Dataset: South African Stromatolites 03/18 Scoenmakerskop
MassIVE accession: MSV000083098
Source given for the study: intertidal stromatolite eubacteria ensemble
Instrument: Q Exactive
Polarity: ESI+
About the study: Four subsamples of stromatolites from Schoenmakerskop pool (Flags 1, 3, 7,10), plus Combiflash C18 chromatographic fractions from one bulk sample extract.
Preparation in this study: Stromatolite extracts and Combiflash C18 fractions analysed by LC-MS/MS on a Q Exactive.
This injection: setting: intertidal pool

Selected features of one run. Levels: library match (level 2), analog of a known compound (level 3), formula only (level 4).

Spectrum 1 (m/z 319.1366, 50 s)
319.137 100 C12H24NaO8+ precursor
287.111 42 C11H20NaO7+
173.078 23 C6H14NaO4+
141.052 11 C5H10NaO3+
229.068 11 C8H14NaO6+
Likely formula C12H24O8 ([M+Na]+, ion C12H24NaO8+).

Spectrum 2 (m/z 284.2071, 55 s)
239.149 100 C10H23O6+
133.086 58 C6H13O3+
89.060 57 C4H9O2+
177.112 10
239.174 5
284.207 4 C12H30NO6+ precursor
260.936 4
195.122 3
Likely formula C12H26O6 ([M+NH4]+, ion C12H30NO6+). Likely class: Organooxygen compounds.
Candidates for C12H26O6 [M+NH4]+, with the chance of each: 3,6,9,12,15-Pentaoxaheptadecan-1-ol, CCOCCOCCOCCOCCOCCO: 0.51; not listed: 0.49

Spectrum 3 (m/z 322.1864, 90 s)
101.060 100 C5H9O2+
83.049 30 C5H7O+
75.044 25 C3H7O2+
141.091 21 C8H13O2+
113.096 8 C7H13O+
125.060 6 C7H9O2+
164.092 4
123.080 3
85.029 3
129.055 3
95.086 3
Likely formula C14H24O7 ([M+NH4]+, ion C14H28NO7+).

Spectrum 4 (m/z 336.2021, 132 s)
101.060 100 C5H9O2+
87.044 51 C4H7O2+
83.049 32 C5H7O+
141.091 25 C8H13O2+
85.029 14 C4H5O2+
113.096 7 C7H13O+
129.055 5 C6H9O3+
123.080 5 C8H11O+
85.065 4 C5H9O+
143.070 4 C7H11O3+
178.108 4
95.085 3
99.044 3
115.075 3
111.044 3
Likely formula C15H26O7 ([M+NH4]+, ion C15H30NO7+).

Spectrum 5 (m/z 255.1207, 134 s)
255.120 100 C11H20NaO5+ precursor
237.110 23 C11H18NaO4+
223.094 21 C10H16NaO4+
213.923 5
107.047 3 C5H8NaO+
177.090 3 C9H14NaO2+
81.055 2
116.977 2
137.095 1 C9H13O+
Likely formula C11H20O5 ([M+Na]+, ion C11H20NaO5+).

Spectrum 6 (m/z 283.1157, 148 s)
283.115 100 C12H20NaO6+ precursor
251.089 40 C11H16NaO5+
265.104 10 C12H18NaO5+
223.095 10 C10H16NaO4+
139.037 5 C5H8NaO3+
225.073 3 C9H14NaO5+
265.142 3
193.082 2
159.117 2
209.079 2 C9H14NaO4+
107.047 2 C5H8NaO+
163.112 2 C11H15O+
121.874 2
85.055 1
Likely formula C12H20O6 ([M+Na]+, ion C12H20NaO6+).

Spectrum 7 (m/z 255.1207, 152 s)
255.120 100 C11H20NaO5+ precursor
223.094 42 C10H16NaO4+
237.110 11 C11H18NaO4+
213.925 2
137.096 2 C9H13O+
118.864 2
197.079 2 C8H14NaO4+
93.055 2 C3H9O3+
140.143 2
86.902 2
Likely formula C11H20O5 ([M+Na]+, ion C11H20NaO5+).

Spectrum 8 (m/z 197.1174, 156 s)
179.107 100 C11H15O2+
197.117 79 C11H17O3+ precursor
135.117 54 C10H15+
107.086 34 C8H11+
133.101 32 C10H13+
161.096 28 C11H13O+
93.070 10 C7H9+
105.070 6 C8H9+
121.065 5 C8H9O+
151.112 4 C10H15O+
91.054 4 C7H7+
137.096 4 C9H13O+
119.086 4 C9H11+
95.049 4 C6H7O+
109.101 3 C8H13+
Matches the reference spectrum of Loliolide. Formula C11H16O3, ion [M+H]+, structure CC1(C)CC(O)CC2(C)OC(=O)C=C12. (Organoheterocyclic compounds > Benzofurans)

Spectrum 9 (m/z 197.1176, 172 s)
155.107 100 C9H15O2+
197.118 46 C11H17O3+ precursor
179.107 33 C11H15O2+
109.101 32 C8H13+
107.086 19 C8H11+
125.096 15 C8H13O+
119.086 11 C9H11+
139.075 8 C8H11O2+
137.096 7 C9H13O+
83.086 6 C6H11+
85.101 6 C6H13+
135.117 6 C10H15+
161.096 5 C11H13O+
133.101 5 C10H13+
111.081 5 C7H11O+
151.112 4 C10H15O+
97.065 4 C6H9O+
91.055 4
95.086 4
93.070 3
127.112 3
146.074 3
105.070 3
81.070 3
95.050 3
147.081 2
113.964 2
109.065 2
Composition C11H17O3+; not identified further.

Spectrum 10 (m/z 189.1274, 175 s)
147.117 100 C11H15+
189.127 84 C13H17O+ precursor
171.117 31 C13H15+
97.101 31 C7H13+
125.096 31 C8H13O+
119.086 22 C9H11+
145.101 21 C11H13+
174.104 17 C12H14O+•
88.953 15
156.094 15 C12H12+•
105.070 14 C8H9+
131.085 12 C10H11+
107.086 12 C8H11+
147.080 10 C10H11O+
146.109 10 C11H14+•
143.086 9 C11H11+
83.086 9 C6H11+
133.101 8 C10H13+
166.029 8
161.132 8 C12H17+
109.065 8 C7H9O+
159.117 7 C12H15+
161.096 6 C11H13O+
135.081 5 C9H11O+
95.049 4 C6H7O+
91.054 4 C7H7+
143.107 4
83.049 4
Composition C13H17O+; not identified further.

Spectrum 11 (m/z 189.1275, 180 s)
147.117 100 C11H15+
189.127 38 C13H17O+ precursor
145.101 25 C11H13+
119.086 20 C9H11+
105.070 18 C8H9+
171.117 16 C13H15+
156.094 12 C12H12+•
131.085 11 C10H11+
147.080 6 C10H11O+
143.086 5 C11H11+
88.953 5
174.104 5
107.086 4 C8H11+
161.096 3
161.133 3
146.072 3
109.065 3
146.109 3
95.049 3
91.054 3
166.029 2
159.117 2
Composition C13H17O+; not identified further.

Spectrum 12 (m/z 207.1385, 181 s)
135.080 100 C9H11O+
147.117 75 C11H15+
107.086 49 C8H11+
121.101 32 C9H13+
149.096 30 C10H13O+
123.080 24 C8H11O+
131.086 22 C10H11+
189.128 20 C13H17O+
119.085 19 C9H11+
93.070 18 C7H9+
105.070 16 C8H9+
207.140 14 C13H19O2+ precursor
165.113 14
165.128 10 C11H17O+
91.054 10 C7H7+
147.081 8 C10H11O+
109.065 7 C7H9O+
156.093 6
145.101 5 C11H13+
95.086 5 C7H11+
79.055 5 C6H7+
171.117 5 C13H15+
113.060 4 C6H9O2+
148.086 4
137.097 4
95.049 4
151.075 4
124.087 3
Composition C13H19O2+; not identified further.

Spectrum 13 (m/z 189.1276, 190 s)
147.117 100 C11H15+
189.127 47 C13H17O+ precursor
119.086 31 C9H11+
145.101 24 C11H13+
171.117 24 C13H15+
105.070 17 C8H9+
131.086 15 C10H11+
156.094 15 C12H12+•
88.953 9
143.086 8 C11H11+
147.081 8 C10H11O+
174.104 7
161.096 6 C11H13O+
166.029 5
91.054 5 C7H7+
107.086 5 C8H11+
133.101 5 C10H13+
161.133 4 C12H17+
109.065 4 C7H9O+
117.070 3
95.050 3
83.086 3
148.019 3
146.108 3
166.000 2
167.887 2
Composition C13H17O+; not identified further.

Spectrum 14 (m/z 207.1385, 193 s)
135.081 100 C9H11O+
147.117 99 C11H15+
123.080 55 C8H11O+
107.086 49 C8H11+
149.096 37 C10H13O+
121.101 34 C9H13+
131.086 29 C10H11+
119.086 27 C9H11+
93.070 20 C7H9+
189.128 18 C13H17O+
207.138 18 C13H19O2+ precursor
105.070 17 C8H9+
166.087 13
113.060 13 C6H9O2+
91.054 11 C7H7+
145.102 11 C11H13+
95.086 10 C7H11+
109.065 10 C7H9O+
165.127 9 C11H17O+
95.049 7 C6H7O+
123.117 6 C9H15+
165.114 6
171.117 6 C13H15+
151.076 6 C9H11O2+
161.133 5 C12H17+
138.055 5
85.065 5 C5H9O+
137.096 4 C9H13O+
Composition C13H19O2+; not identified further.

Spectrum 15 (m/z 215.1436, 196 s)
145.101 100 C11H13+
215.142 93 C15H19O+ precursor
143.086 90 C11H11+
173.133 75 C13H17+
123.081 58 C8H11O+
157.101 53 C12H13+
197.133 49 C15H17+
173.097 39 C12H13O+
131.086 36 C10H11+
159.081 35 C11H11O+
182.109 29 C14H14+•
119.086 27 C9H11+
147.081 25 C10H11O+
155.086 24 C12H11+
97.065 23 C6H9O+
156.094 22 C12H12+•
159.117 22 C12H15+
187.149 20 C14H19+
142.078 19 C11H10+•
105.070 18 C8H9+
133.101 17 C10H13+
171.117 16 C13H15+
169.101 14 C13H13+
95.049 14 C6H7O+
107.086 13 C8H11+
172.125 13 C13H16+•
167.086 11 C13H11+
109.065 11 C7H9O+
Composition C15H19O+; not identified further.

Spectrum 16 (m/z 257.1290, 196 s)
257.129 100 C15H17N2O2+ precursor
229.134 57 C14H17N2O+
242.106 29 C14H14N2O2+•
229.098 23 C13H13N2O2+
212.107 20 C14H14NO+
228.088 18
241.097 7 C14H13N2O2+
184.112 7 C13H14N+
201.139 6 C13H17N2+
200.095 6
195.139 5
93.070 5 C7H9+
213.066 5 C12H9N2O2+
239.163 5
140.068 5
196.169 5
214.109 5
240.103 4
119.086 4 C9H11+
167.143 4
109.101 4 C8H13+
105.070 4 C8H9+
81.070 3 C6H9+
Composition C15H17N2O2+; not identified further.

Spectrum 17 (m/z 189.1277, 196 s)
189.127 100 C13H17O+ precursor
171.117 77 C13H15+
147.117 55 C11H15+
156.094 54 C12H12+•
109.065 44 C7H9O+
145.101 43 C11H13+
119.086 29 C9H11+
95.049 29 C6H7O+
147.081 28 C10H11O+
107.086 22 C8H11+
105.070 20 C8H9+
174.104 20 C12H14O+•
166.029 16
159.117 16 C12H15+
131.086 14 C10H11+
143.085 13 C11H11+
88.953 11
133.101 9 C10H13+
161.133 9 C12H17+
161.096 9 C11H13O+
129.070 6 C10H9+
159.081 6 C11H11O+
117.070 6 C9H9+
81.070 5 C6H9+
91.055 4 C7H7+
83.049 4 C5H7O+
Composition C13H17O+; not identified further.

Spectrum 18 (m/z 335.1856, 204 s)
335.184 100 C19H27O5+ precursor
87.044 46 C4H7O2+
145.101 41 C11H13+
175.112 39 C12H15O+
157.101 31 C12H13+
105.070 18 C8H9+
95.049 17 C6H7O+
85.029 15 C4H5O2+
93.070 14 C7H9+
143.086 14 C11H11+
173.096 13 C12H13O+
75.044 13 C3H7O2+
159.117 13 C12H15+
111.044 12 C6H7O2+
185.096 12 C13H13O+
131.086 12 C10H11+
147.117 11 C11H15+
169.101 10 C13H13+
199.112 10 C14H15O+
161.096 10 C11H13O+
285.149 9 C18H21O3+
83.050 9 C5H7O+
135.080 9 C9H11O+
119.086 9 C9H11+
189.128 9 C13H17O+
123.080 8 C8H11O+
171.117 8 C13H15+
159.081 8 C11H11O+
Composition C19H27O5+; not identified further.

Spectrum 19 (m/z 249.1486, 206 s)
249.149 100 C15H21O3+ precursor
193.086 65 C11H13O3+
231.138 60 C15H19O2+
135.080 53 C9H11O+
95.049 52 C6H7O+
213.127 46 C15H17O+
189.128 41 C13H17O+
107.086 38 C8H11+
147.080 33 C10H11O+
119.085 30 C9H11+
203.143 29 C14H19O+
133.101 29 C10H13+
121.101 27 C9H13+
133.065 26 C9H9O+
149.096 26 C10H13O+
185.133 24 C14H17+
105.070 20 C8H9+
109.065 19 C7H9O+
81.070 18 C6H9+
195.117 18 C15H15+
175.076 16 C11H11O2+
151.076 16 C9H11O2+
157.101 16 C12H13+
121.065 15 C8H9O+
123.080 15 C8H11O+
161.097 14 C11H13O+
170.109 14 C13H14+•
97.065 14 C6H9O+
Composition C15H21O3+; not identified further.

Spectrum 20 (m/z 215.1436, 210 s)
145.101 100 C11H13+
215.143 51 C15H19O+ precursor
157.101 42 C12H13+
173.096 39 C12H13O+
159.081 35 C11H11O+
197.133 30 C15H17+
147.080 25 C10H11O+
187.148 24 C14H19+
131.086 23 C10H11+
182.109 22 C14H14+•
142.078 21 C11H10+•
155.086 20 C12H11+
119.086 19 C9H11+
169.101 18 C13H13+
95.049 17 C6H7O+
143.086 17 C11H11+
156.094 16 C12H12+•
171.117 16 C13H15+
105.070 15 C8H9+
133.101 13 C10H13+
159.117 12 C12H15+
107.086 12 C8H11+
173.133 11 C13H17+
123.081 10 C8H11O+
91.054 10 C7H7+
81.070 8 C6H9+
109.065 8 C7H9O+
135.080 8 C9H11O+
Composition C15H19O+; not identified further. Likely class: Prenol lipids.

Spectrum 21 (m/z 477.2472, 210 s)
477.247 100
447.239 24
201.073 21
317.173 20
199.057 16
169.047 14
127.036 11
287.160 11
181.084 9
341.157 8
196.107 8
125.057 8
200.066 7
No confident match or formula.

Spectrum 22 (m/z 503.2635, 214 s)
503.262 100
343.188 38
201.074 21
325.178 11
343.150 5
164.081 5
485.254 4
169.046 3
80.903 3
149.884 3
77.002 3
No confident match or formula.
